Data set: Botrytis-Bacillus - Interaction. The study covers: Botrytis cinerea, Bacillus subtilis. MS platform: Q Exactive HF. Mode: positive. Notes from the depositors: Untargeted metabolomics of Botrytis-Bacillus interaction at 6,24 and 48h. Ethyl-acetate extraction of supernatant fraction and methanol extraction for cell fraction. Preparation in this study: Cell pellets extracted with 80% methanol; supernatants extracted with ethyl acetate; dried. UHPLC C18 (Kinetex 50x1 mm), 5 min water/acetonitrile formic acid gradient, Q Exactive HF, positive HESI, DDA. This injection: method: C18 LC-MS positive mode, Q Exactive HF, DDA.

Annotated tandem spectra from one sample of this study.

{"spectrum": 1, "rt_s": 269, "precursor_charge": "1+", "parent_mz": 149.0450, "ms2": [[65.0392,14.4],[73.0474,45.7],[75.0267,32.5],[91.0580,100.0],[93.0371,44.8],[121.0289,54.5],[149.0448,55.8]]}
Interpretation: No annotation.

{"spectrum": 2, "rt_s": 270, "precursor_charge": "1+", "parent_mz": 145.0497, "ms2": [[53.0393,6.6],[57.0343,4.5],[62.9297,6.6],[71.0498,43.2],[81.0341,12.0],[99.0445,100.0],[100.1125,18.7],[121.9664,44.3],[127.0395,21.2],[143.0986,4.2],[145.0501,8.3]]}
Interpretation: The ion is C6H9O4+. Possibly formed in the source.
Annotated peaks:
- 53.0393 C4H5+ (loss of C2H4O4)
- 57.0343 C3H5O+ (loss of C3H4O3)
- 71.0498 C4H7O+ (loss of C2H2O3)
- 81.0341 C5H5O+ (loss of CH2O2 + H2O)
- 99.0445 C5H7O2+ (loss of CH2O2)
- 127.0395 C6H7O3+ (loss of H2O)
- 145.0501 precursor

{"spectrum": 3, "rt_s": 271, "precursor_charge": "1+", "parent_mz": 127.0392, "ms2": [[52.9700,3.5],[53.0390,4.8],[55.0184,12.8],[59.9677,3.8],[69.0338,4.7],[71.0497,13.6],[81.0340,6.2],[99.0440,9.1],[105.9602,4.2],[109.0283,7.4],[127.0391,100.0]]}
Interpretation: The ion is C6H7O3+. Likely class: Pyrans.
Annotated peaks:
- 53.0390 C4H5+ (loss of C2H2O3)
- 55.0184 C3H3O+ (loss of C3H4O2)
- 69.0338 C4H5O+ (loss of C2H2O2)
- 71.0497 C4H7O+ (loss of C2O2)
- 81.0340 C5H5O+ (loss of CH2O2)
- 99.0440 C5H7O2+ (loss of CO)
- 109.0283 C6H5O2+ (loss of H2O)
- 127.0391 precursor

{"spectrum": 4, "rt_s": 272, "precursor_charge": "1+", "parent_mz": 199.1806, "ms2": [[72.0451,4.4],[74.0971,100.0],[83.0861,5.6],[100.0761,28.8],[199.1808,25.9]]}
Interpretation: Ion C11H23N2O+, likely [M+H]+ of C11H22N2O; structure open. Likely class: Organic carbonic acids and derivatives.
Annotated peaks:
- 72.0451 C3H6NO+
- 74.0971 C4H12N+
- 83.0861 C6H11+
- 100.0761 C5H10NO+ (loss of C6H13N)
- 199.1808 precursor
Chance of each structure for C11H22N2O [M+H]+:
- 3-cyclohexyl-1,1-diethylurea, CCN(CC)C(=O)NC1CCCCC1: 20%
- other: 80%

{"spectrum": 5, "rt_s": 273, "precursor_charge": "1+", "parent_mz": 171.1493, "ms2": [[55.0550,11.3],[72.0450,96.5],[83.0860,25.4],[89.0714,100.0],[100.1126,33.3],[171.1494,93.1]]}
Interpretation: Ion C9H19N2O+, likely [M+H]+ of C9H18N2O; structure open.
Annotated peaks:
- 55.0550 C4H7+
- 72.0450 C3H6NO+ (loss of C6H13N)
- 83.0860 C6H11+ (loss of C3H8N2O)
- 89.0714 C3H9N2O+ (loss of C6H10)
- 100.1126 C6H14N+ (loss of C3H5NO)
- 171.1494 precursor

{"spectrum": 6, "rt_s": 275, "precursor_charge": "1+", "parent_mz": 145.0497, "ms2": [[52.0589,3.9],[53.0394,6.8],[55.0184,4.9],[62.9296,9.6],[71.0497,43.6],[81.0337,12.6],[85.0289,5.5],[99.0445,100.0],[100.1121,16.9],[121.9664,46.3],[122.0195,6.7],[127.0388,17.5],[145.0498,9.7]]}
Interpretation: The ion is C6H9O4+. Possibly formed in the source.
Annotated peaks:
- 53.0394 C4H5+ (loss of C2H4O4)
- 55.0184 C3H3O+ (loss of C3H6O3)
- 71.0497 C4H7O+ (loss of C2H2O3)
- 81.0337 C5H5O+ (loss of CH2O2 + H2O)
- 85.0289 C4H5O2+ (loss of C2H4O2)
- 99.0445 C5H7O2+ (loss of CH2O2)
- 127.0388 C6H7O3+ (loss of H2O)
- 145.0498 precursor

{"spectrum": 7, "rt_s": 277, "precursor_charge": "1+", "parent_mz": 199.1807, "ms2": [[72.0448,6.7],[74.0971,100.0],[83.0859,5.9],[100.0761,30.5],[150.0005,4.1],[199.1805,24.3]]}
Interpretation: Ion C11H23N2O+, likely [M+H]+ of C11H22N2O; structure open.
Annotated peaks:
- 72.0448 C3H6NO+
- 74.0971 C4H12N+
- 83.0859 C6H11+
- 100.0761 C5H10NO+ (loss of C6H13N)
- 199.1805 precursor
Chance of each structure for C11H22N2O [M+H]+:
- 3-cyclohexyl-1,1-diethylurea, CCN(CC)C(=O)NC1CCCCC1: 20%
- other: 80%

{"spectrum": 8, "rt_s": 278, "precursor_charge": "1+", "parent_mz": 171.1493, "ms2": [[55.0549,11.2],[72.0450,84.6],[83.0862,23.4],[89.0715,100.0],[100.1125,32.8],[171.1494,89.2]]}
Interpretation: Ion C9H19N2O+, likely [M+H]+ of C9H18N2O; structure open.
Annotated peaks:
- 55.0549 C4H7+
- 72.0450 C3H6NO+ (loss of C6H13N)
- 83.0862 C6H11+ (loss of C3H8N2O)
- 89.0715 C3H9N2O+ (loss of C6H10)
- 100.1125 C6H14N+ (loss of C3H5NO)
- 171.1494 precursor

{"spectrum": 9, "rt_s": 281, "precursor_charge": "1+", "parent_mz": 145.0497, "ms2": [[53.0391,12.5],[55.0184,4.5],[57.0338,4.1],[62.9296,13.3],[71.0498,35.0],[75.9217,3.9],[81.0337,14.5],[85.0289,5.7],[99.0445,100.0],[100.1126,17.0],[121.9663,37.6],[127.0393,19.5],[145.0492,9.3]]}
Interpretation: The ion is C6H9O4+. Possibly formed in the source.
Annotated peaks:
- 53.0391 C4H5+ (loss of C2H4O4)
- 55.0184 C3H3O+ (loss of C3H6O3)
- 57.0338 C3H5O+ (loss of C3H4O3)
- 71.0498 C4H7O+ (loss of C2H2O3)
- 81.0337 C5H5O+ (loss of CH2O2 + H2O)
- 85.0289 C4H5O2+ (loss of C2H4O2)
- 99.0445 C5H7O2+ (loss of CH2O2)
- 127.0393 C6H7O3+ (loss of H2O)
- 145.0492 precursor

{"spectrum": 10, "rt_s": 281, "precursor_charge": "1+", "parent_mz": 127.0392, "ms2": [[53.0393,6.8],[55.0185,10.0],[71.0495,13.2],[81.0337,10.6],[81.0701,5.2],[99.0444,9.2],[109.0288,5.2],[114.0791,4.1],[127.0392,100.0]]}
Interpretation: The ion is C6H7O3+. Likely class: Pyrans.
Annotated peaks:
- 53.0393 C4H5+ (loss of C2H2O3)
- 55.0185 C3H3O+ (loss of C3H4O2)
- 71.0495 C4H7O+ (loss of C2O2)
- 81.0337 C5H5O+ (loss of CH2O2)
- 99.0444 C5H7O2+ (loss of CO)
- 109.0288 C6H5O2+ (loss of H2O)
- 127.0392 precursor

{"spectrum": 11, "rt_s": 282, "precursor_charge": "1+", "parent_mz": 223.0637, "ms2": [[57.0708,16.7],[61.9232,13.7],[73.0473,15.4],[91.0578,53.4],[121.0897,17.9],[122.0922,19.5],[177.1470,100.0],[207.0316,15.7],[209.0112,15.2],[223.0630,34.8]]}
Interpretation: No annotation.

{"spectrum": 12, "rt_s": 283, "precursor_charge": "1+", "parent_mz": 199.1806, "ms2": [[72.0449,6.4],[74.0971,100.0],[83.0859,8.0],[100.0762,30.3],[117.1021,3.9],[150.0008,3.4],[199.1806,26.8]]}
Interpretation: Ion C11H23N2O+, likely [M+H]+ of C11H22N2O; structure open. Likely class: Organic carbonic acids and derivatives.
Annotated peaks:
- 72.0449 C3H6NO+
- 74.0971 C4H12N+
- 83.0859 C6H11+
- 100.0762 C5H10NO+ (loss of C6H13N)
- 199.1806 precursor
Chance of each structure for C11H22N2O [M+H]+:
- 3-cyclohexyl-1,1-diethylurea, CCN(CC)C(=O)NC1CCCCC1: 20%
- other: 80%

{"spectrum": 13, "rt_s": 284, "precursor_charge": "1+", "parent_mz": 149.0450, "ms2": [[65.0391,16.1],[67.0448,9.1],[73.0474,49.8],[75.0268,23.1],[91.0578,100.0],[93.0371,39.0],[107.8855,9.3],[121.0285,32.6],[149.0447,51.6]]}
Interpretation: Unknown.

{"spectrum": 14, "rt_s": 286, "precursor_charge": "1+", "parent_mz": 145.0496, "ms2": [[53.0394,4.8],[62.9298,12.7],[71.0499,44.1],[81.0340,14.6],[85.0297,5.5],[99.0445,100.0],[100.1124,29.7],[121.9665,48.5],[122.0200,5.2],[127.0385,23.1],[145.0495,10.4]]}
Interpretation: The ion is C6H9O4+. Possibly formed in the source.
Annotated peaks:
- 53.0394 C4H5+ (loss of C2H4O4)
- 71.0499 C4H7O+ (loss of C2H2O3)
- 81.0340 C5H5O+ (loss of CH2O2 + H2O)
- 99.0445 C5H7O2+ (loss of CH2O2)
- 127.0385 C6H7O3+ (loss of H2O)
- 145.0495 precursor

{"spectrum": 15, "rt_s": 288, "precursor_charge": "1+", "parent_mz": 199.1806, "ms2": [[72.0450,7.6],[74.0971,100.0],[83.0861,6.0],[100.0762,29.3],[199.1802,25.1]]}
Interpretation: Ion C11H23N2O+, likely [M+H]+ of C11H22N2O; structure open. Likely class: Organic carbonic acids and derivatives.
Annotated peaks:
- 72.0450 C3H6NO+
- 74.0971 C4H12N+
- 83.0861 C6H11+
- 100.0762 C5H10NO+ (loss of C6H13N)
- 199.1802 precursor
Chance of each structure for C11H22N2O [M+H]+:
- 3-cyclohexyl-1,1-diethylurea, CCN(CC)C(=O)NC1CCCCC1: 20%
- other: 80%

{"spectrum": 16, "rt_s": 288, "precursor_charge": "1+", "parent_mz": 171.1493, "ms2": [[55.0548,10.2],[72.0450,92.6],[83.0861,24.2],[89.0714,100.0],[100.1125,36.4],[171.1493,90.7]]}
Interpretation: Ion C9H19N2O+, likely [M+H]+ of C9H18N2O; structure open.
Annotated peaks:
- 55.0548 C4H7+
- 72.0450 C3H6NO+ (loss of C6H13N)
- 83.0861 C6H11+ (loss of C3H8N2O)
- 89.0714 C3H9N2O+ (loss of C6H10)
- 100.1125 C6H14N+ (loss of C3H5NO)
- 171.1493 precursor

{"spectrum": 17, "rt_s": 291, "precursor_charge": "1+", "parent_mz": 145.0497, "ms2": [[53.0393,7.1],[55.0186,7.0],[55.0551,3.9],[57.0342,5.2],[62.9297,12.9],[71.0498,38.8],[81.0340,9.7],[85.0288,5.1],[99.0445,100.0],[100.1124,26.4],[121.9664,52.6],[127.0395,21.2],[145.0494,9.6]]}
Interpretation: The ion is C6H9O4+. Possibly formed in the source.
Annotated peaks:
- 53.0393 C4H5+ (loss of C2H4O4)
- 55.0186 C3H3O+ (loss of C3H6O3)
- 57.0342 C3H5O+ (loss of C3H4O3)
- 71.0498 C4H7O+ (loss of C2H2O3)
- 81.0340 C5H5O+ (loss of CH2O2 + H2O)
- 85.0288 C4H5O2+ (loss of C2H4O2)
- 99.0445 C5H7O2+ (loss of CH2O2)
- 127.0395 C6H7O3+ (loss of H2O)
- 145.0494 precursor

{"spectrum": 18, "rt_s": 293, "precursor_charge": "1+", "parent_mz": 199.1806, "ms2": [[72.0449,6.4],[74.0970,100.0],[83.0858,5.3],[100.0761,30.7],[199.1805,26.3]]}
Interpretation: Ion C11H23N2O+, likely [M+H]+ of C11H22N2O; structure open. Likely class: Organic carbonic acids and derivatives.
Annotated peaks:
- 72.0449 C3H6NO+
- 74.0970 C4H12N+
- 83.0858 C6H11+
- 100.0761 C5H10NO+ (loss of C6H13N)
- 199.1805 precursor
Chance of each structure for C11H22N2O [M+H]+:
- 3-cyclohexyl-1,1-diethylurea, CCN(CC)C(=O)NC1CCCCC1: 20%
- other: 80%

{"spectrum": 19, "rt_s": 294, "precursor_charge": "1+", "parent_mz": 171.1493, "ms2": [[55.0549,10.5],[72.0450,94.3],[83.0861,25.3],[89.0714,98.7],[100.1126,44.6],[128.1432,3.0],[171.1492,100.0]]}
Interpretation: Ion C9H19N2O+, likely [M+H]+ of C9H18N2O; structure open.
Annotated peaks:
- 55.0549 C4H7+
- 72.0450 C3H6NO+ (loss of C6H13N)
- 83.0861 C6H11+ (loss of C3H8N2O)
- 89.0714 C3H9N2O+ (loss of C6H10)
- 100.1126 C6H14N+ (loss of C3H5NO)
- 171.1492 precursor

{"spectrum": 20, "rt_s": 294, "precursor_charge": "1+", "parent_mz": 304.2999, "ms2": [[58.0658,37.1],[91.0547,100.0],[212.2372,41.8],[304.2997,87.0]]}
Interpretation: [M]+ of C21H38N: Benzododecinium, CCCCCCCCCCCC[N+](C)(C)Cc1ccccc1, or an isomer much like it.
Annotated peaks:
- 58.0658 C3H8N+
- 91.0547 C7H7+
- 212.2372 C14H30N+ (loss of C7H8)
- 304.2997 precursor
Chance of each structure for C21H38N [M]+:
- Benzododecinium, CCCCCCCCCCCC[N+](C)(C)Cc1ccccc1: 97%
- other: 3%
